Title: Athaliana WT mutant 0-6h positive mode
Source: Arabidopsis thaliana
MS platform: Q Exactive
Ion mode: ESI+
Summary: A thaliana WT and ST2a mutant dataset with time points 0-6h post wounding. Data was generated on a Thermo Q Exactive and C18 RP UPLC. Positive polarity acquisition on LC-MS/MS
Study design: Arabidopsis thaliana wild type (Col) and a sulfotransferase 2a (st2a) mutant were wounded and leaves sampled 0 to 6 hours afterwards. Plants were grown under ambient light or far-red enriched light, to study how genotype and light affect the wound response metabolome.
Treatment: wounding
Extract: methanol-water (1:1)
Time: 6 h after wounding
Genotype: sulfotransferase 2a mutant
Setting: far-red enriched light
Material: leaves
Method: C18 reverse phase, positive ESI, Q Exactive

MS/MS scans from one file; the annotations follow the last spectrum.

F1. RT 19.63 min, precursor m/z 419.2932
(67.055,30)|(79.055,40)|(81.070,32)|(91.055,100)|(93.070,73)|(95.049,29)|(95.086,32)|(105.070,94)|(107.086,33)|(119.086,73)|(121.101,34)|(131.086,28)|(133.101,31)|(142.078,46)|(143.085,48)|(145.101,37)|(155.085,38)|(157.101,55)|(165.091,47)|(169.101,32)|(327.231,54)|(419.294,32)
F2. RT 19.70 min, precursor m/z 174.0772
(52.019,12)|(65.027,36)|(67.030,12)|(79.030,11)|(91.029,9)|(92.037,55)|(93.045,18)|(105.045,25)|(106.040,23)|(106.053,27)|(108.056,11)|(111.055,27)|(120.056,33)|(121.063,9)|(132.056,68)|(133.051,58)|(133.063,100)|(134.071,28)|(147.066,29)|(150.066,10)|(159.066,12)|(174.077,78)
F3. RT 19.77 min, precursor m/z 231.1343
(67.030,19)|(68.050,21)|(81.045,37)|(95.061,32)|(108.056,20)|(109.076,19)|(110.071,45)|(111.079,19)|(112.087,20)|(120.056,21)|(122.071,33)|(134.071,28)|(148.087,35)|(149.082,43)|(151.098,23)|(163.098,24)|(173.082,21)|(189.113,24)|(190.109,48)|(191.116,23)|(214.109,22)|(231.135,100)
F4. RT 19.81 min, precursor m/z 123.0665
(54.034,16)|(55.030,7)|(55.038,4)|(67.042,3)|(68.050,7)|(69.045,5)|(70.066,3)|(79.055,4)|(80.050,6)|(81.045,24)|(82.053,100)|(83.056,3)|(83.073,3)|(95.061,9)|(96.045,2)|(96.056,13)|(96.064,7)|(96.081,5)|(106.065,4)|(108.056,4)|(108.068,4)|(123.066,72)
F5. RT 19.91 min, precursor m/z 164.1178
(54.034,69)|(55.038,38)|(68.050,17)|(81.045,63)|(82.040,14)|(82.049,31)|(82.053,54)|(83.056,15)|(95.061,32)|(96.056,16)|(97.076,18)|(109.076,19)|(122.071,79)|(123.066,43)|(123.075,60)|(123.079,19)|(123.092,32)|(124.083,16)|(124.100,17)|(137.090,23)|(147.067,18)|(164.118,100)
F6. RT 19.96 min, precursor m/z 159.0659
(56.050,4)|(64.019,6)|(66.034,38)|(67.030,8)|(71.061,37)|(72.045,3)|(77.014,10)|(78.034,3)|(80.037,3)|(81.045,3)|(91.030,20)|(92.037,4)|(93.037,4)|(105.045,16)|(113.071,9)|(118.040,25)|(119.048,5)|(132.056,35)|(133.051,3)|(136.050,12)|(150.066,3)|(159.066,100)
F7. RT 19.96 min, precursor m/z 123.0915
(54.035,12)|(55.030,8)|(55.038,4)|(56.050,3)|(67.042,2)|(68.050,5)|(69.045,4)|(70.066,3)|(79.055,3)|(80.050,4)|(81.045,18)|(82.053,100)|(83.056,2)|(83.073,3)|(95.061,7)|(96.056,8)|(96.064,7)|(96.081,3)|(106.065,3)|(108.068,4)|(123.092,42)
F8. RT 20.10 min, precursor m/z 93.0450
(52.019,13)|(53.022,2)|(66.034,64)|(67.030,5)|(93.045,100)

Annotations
F1 (419.2932): Level 4: C29H39O2+.
Peak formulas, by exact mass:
- 419.294 precursor
- 327.231 C22H31O2+ loss of C7H8
- 169.101 C13H13+
- 165.091 C10H13O2+
- 157.101 C12H13+
- 155.085 C12H11+
- 145.101 C11H13+
- 143.085 C11H11+
- 142.078 C11H10+•
- 133.101 C10H13+
- 131.086 C10H11+
- 121.101 C9H13+
- 119.086 C9H11+
- 107.086 C8H11+
- 105.070 C8H9+
- 95.086 C7H11+
- 95.049 C6H7O+
- 93.070 C7H9+
- 91.055 C7H7+
- 81.070 C6H9+
- 79.055 C6H7+
- 67.055 C5H7+
F2 (174.0772): The ion is C8H8N5+.
Peak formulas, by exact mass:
- 174.077 precursor
- 147.066 C7H7N4+ loss of HCN
- 134.071 C7H8N3+ loss of CN2
- 133.063 C7H7N3+•
- 133.051 C6H5N4+ loss of C2H3N
- 132.056 C7H6N3+ loss of CH2N2
- 120.056 C6H6N3+ loss of C2H2N2
- 108.056 C5H6N3+ loss of C3H2N2
- 106.053 C6H6N2+•
- 106.040 C5H4N3+ loss of C3H4N2
- 105.045 C6H5N2+ loss of C2H3N3
- 93.045 C5H5N2+ loss of C3H3N3
- 92.037 C5H4N2+•
- 91.029 C5H3N2+ loss of C3H5N3
- 79.030 C4H3N2+ loss of C4H5N3
- 67.030 C3H3N2+
- 65.027 C4H3N+•
- 52.019 C3H2N+
F3 (231.1343): The ion is C11H15N6+. Another ion of the same compound would help confirm this.
Peak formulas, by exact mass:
- 231.135 precursor
- 214.109 C11H12N5+ loss of NH3
- 191.116 C9H13N5+•
- 190.109 C9H12N5+ loss of C2H3N
- 189.113 C10H13N4+ loss of CH2N2
- 173.082 C9H9N4+ loss of C2H6N2
- 163.098 C8H11N4+ loss of C3H4N2
- 151.098 C7H11N4+ loss of C4H4N2
- 149.082 C7H9N4+ loss of C4H6N2
- 148.087 C8H10N3+ loss of C3H5N3
- 134.071 C7H8N3+ loss of C4H7N3
- 122.071 C6H8N3+
- 120.056 C6H6N3+
- 112.087 C5H10N3+
- 110.071 C5H8N3+
- 109.076 C6H9N2+
- 108.056 C5H6N3+
- 95.061 C5H7N2+
- 81.045 C4H5N2+
- 68.050 C4H6N+
- 67.030 C3H3N2+
F4 (123.0665): No annotation.
F5 (164.1178): The ion is C9H14N3+.
Peak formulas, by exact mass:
- 164.118 precursor
- 123.092 C7H11N2+ loss of C2H3N
- 123.079 C6H9N3+•
- 122.071 C6H8N3+ loss of C3H6
- 109.076 C6H9N2+ loss of C3H5N
- 97.076 C5H9N2+ loss of C4H5N
- 96.056 C4H6N3+ loss of C5H8
- 95.061 C5H7N2+ loss of C4H7N
- 82.040 C3H4N3+ loss of C6H10
- 81.045 C4H5N2+ loss of C5H9N
- 68.050 C4H6N+ loss of C5H8N2
- 54.034 C3H4N+
F6 (159.0659): The ion is C8H7N4+.
Peak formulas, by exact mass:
- 159.066 precursor
- 133.051 C6H5N4+ loss of C2H2
- 132.056 C7H6N3+ loss of HCN
- 119.048 C6H5N3+•
- 118.040 C6H4N3+ loss of C2H3N
- 105.045 C6H5N2+ loss of C2H2N2
- 91.030 C5H3N2+ loss of C3H4N2
- 81.045 C4H5N2+ loss of C4H2N2
- 78.034 C5H4N+ loss of C3H3N3
- 77.014 C4HN2+ loss of C4H6N2
- 67.030 C3H3N2+ loss of C5H4N2
- 66.034 C4H4N+ loss of C4H3N3
- 64.019 C4H2N+ loss of C4H5N3
F7 (123.0915): The ion is C7H11N2+. Possibly formed in the source.
Peak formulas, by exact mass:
- 123.092 precursor
- 95.061 C5H7N2+ loss of C2H4
- 81.045 C4H5N2+ loss of C3H6
- 68.050 C4H6N+ loss of C3H5N
- 55.030 C2H3N2+ loss of C5H8
- 54.035 C3H4N+ loss of C4H7N
F8 (93.0450): The ion is C5H5N2+.
Peak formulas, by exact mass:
- 93.045 precursor
- 67.030 C3H3N2+ loss of C2H2
- 66.034 C4H4N+ loss of HCN
- 52.019 C3H2N+ loss of C2H3N
